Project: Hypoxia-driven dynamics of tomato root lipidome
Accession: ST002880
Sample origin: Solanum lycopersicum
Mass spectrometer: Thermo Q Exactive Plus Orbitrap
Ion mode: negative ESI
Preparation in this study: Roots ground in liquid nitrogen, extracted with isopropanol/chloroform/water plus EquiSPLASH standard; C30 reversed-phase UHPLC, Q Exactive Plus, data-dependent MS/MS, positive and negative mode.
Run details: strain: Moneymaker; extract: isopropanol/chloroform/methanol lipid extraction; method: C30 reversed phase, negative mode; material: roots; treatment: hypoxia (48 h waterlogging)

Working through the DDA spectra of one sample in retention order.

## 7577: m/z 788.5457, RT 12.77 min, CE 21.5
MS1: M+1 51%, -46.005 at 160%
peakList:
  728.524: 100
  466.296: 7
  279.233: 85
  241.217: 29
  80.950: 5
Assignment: Fragments are those of a phosphatidylcholine. Mass fits PC 15:0_18:2, C41H78NO8P, as [M+HCOO]-.

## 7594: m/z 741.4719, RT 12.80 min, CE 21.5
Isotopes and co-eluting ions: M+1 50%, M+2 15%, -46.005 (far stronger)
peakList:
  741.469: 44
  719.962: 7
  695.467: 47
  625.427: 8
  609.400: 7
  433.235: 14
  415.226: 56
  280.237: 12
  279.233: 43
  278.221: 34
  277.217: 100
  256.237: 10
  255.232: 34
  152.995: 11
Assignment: Composition C40H70O10P-; not identified further. Likely class: Glycerophospholipids. Estimated probability 0.97.

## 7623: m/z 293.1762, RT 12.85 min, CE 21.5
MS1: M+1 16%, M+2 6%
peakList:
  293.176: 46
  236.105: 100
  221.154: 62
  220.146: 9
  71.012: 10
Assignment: Composition C17H25O4-; not identified further. Estimated probability 1.00.

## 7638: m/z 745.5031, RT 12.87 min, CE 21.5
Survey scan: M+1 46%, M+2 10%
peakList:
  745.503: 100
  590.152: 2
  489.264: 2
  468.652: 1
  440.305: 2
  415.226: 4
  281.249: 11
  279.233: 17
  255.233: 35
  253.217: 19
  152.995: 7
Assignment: phosphatidylglycerol (or its isomer BMP); PG 34:2; C40H75O10P; [M-H]-. Only the total of carbons and double bonds is known.

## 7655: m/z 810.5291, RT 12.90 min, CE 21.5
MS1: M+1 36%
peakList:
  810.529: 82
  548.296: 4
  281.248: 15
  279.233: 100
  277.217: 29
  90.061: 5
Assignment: C44H77NO10P-; most likely C44H78NO10P as [M-H]-. No structure assigned. Likely class: Glycerophospholipids. Estimated probability 0.93.

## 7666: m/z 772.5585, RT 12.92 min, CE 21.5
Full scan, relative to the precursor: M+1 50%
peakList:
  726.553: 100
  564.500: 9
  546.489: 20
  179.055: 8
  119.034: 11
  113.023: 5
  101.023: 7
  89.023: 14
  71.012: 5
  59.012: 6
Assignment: Composition C42H78NO11-; not identified further. Likely class: Sphingolipids. Estimated probability 0.98.

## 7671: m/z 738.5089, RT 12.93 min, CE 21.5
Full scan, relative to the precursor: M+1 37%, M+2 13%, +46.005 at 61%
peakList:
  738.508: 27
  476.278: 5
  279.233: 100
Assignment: Lipid: PE 18:2_18:2 (C41H74NO8P, [M-H]-).

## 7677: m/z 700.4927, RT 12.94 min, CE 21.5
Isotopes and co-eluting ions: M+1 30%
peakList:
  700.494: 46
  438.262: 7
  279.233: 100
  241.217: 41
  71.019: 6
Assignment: phosphatidylethanolamine; PE 15:0_18:2; C38H72NO8P; [M-H]-.

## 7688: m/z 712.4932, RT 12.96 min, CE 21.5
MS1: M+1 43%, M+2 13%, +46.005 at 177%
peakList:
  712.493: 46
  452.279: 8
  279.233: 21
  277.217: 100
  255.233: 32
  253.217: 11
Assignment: [M-H]- of PE 34:3, C39H72NO8P (rule-based lipid annotation).

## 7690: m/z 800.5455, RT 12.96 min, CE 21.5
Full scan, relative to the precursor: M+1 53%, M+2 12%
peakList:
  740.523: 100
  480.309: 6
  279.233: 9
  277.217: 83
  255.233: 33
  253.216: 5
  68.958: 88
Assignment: Lipid: PC 16:0_18:3 (C42H78NO8P, [M+HCOO]-).

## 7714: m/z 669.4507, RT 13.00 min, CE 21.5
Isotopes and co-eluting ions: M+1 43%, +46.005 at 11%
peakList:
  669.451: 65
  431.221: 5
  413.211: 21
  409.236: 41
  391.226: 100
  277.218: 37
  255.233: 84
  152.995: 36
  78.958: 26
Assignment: Head-group and chain ions give phosphatidic acid: PA 16:0_18:3, C37H67O8P, [M-H]-.

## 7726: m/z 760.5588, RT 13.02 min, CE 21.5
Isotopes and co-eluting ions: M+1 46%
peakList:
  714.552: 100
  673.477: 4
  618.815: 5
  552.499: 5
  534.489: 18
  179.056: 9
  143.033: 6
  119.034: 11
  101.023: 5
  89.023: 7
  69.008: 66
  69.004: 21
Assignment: Composition C41H78NO11-; not identified further. Estimated probability 0.92.

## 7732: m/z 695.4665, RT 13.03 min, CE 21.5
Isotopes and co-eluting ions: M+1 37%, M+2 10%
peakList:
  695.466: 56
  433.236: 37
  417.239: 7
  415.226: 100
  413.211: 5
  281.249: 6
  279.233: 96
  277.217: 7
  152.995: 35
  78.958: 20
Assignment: Head-group and chain ions give phosphatidic acid: PA 18:2_18:2, C39H69O8P, [M-H]-.

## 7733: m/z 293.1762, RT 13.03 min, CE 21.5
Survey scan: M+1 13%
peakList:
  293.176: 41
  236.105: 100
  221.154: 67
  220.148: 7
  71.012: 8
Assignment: C17H25O4-; most likely C17H26O4 as [M-H]-. No structure assigned. Estimated probability 0.99.
Possible structures for C17H26O4 [M-H]- (probability): CC(C)(C)C1=CC(O)(CCC(=O)O)C=C(C(C)(C)C)C1=O, p=0.37; CCOC(=O)C1=CC(O)(C(C)(C)C)C(=O)C(C(C)(C)C)=C1, p=0.04; (3,5-ditert-butyl-4-hydroxyphenyl) 3-hydroxypropanoate, CC(C)(C)c1cc(OC(=O)CCO)cc(C(C)(C)C)c1O, p=0.04; none of these, p=0.55

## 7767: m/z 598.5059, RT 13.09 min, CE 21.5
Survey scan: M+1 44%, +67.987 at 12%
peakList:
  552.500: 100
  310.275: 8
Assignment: Composition C35H68NO6-; not identified further. Estimated probability 1.00.

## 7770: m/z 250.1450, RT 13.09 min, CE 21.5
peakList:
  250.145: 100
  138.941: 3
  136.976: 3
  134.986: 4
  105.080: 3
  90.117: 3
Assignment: Not annotated.

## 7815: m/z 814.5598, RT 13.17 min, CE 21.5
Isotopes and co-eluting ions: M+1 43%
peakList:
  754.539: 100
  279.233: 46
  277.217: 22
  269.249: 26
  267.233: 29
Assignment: PC 35:3, C43H80NO8P, [M+HCOO]-; phosphatidylcholine by its class-specific fragments.

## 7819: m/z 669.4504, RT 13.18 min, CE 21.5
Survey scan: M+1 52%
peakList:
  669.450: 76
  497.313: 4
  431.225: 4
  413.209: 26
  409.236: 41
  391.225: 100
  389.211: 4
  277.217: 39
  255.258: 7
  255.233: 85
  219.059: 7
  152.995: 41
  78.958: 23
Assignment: Fragments are those of a phosphatidic acid. Mass fits PA 16:0_18:3, C37H67O8P, as [M-H]-.

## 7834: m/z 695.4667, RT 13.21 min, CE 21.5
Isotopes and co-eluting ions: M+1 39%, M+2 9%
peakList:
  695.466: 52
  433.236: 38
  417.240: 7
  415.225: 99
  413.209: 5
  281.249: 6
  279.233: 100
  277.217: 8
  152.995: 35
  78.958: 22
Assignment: Lipid: PA 18:2_18:2 (C39H69O8P, [M-H]-).

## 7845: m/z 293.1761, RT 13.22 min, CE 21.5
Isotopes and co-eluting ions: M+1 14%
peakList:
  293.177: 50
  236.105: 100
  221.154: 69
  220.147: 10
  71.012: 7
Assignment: C17H25O4-; most likely C17H26O4 as [M-H]-. No structure assigned. Estimated probability 0.99.
Possible structures for C17H26O4 [M-H]- (probability): CC(C)(C)C1=CC(O)(CCC(=O)O)C=C(C(C)(C)C)C1=O, p=0.37; CCOC(=O)C1=CC(O)(C(C)(C)C)C(=O)C(C(C)(C)C)=C1, p=0.04; (3,5-ditert-butyl-4-hydroxyphenyl) 3-hydroxypropanoate, CC(C)(C)c1cc(OC(=O)CCO)cc(C(C)(C)C)c1O, p=0.04; none of these, p=0.55

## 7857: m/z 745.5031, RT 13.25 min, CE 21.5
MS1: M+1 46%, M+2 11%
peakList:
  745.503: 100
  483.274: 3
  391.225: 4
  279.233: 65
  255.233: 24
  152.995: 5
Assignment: [M-H]- of PG 16:0_18:2, C40H75O10P (rule-based lipid annotation).

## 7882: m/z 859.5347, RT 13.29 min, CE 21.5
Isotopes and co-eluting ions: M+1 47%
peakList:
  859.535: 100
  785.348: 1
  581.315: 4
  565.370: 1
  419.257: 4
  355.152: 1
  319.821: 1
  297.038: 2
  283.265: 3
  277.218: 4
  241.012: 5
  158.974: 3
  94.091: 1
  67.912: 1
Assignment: phosphatidylinositol; PI 18:0_18:3; C45H81O13P; [M-H]-.

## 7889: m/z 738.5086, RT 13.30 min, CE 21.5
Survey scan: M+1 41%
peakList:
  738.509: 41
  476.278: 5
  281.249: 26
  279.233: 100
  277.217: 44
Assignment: Lipid: PE 18:2_18:2 (C41H74NO8P, [M-H]-).

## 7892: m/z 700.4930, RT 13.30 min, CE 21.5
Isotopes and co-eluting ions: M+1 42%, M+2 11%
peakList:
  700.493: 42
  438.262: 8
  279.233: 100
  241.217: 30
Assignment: [M-H]- of PE 15:0_18:2, C38H72NO8P (rule-based lipid annotation).

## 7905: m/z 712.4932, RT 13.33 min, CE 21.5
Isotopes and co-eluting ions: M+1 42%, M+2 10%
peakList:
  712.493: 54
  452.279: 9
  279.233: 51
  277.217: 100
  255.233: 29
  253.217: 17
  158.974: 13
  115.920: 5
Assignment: Level 3: PE 34:3 | C39H72NO8P | [M-H]-.

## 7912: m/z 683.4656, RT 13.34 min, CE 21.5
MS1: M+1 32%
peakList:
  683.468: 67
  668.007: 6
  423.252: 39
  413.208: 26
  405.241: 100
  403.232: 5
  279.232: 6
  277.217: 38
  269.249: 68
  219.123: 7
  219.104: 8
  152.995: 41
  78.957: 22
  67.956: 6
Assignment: Level 3: PA 17:0_18:3 | C38H69O8P | [M-H]-. Chain lengths come from the fragments; sn-positions and double-bond positions are open.

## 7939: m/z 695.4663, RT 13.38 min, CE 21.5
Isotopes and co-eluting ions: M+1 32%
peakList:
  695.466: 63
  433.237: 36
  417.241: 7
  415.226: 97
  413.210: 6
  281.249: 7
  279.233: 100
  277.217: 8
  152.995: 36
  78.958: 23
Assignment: Fragments are those of a phosphatidic acid. Mass fits PA 18:2_18:2, C39H69O8P, as [M-H]-.

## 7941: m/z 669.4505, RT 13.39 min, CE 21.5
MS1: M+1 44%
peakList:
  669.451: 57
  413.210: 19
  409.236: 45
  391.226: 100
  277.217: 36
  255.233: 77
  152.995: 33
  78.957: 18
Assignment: Fragments are those of a phosphatidic acid. Mass fits PA 16:0_18:3, C37H67O8P, as [M-H]-.

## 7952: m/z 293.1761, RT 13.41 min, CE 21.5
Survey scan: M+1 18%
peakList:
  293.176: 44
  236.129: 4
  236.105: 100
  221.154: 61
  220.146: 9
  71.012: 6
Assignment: C17H25O4-; most likely C17H26O4 as [M-H]-. No structure assigned. Estimated probability 0.99.
Possible structures for C17H26O4 [M-H]- (probability): CC(C)(C)C1=CC(O)(CCC(=O)O)C=C(C(C)(C)C)C1=O, p=0.37; CCOC(=O)C1=CC(O)(C(C)(C)C)C(=O)C(C(C)(C)C)=C1, p=0.04; (3,5-ditert-butyl-4-hydroxyphenyl) 3-hydroxypropanoate, CC(C)(C)c1cc(OC(=O)CCO)cc(C(C)(C)C)c1O, p=0.04; none of these, p=0.55

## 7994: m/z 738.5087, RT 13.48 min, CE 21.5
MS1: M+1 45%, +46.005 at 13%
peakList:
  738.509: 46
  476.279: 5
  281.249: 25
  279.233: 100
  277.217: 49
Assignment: phosphatidylethanolamine; PE 18:2_18:2; C41H74NO8P; [M-H]-.
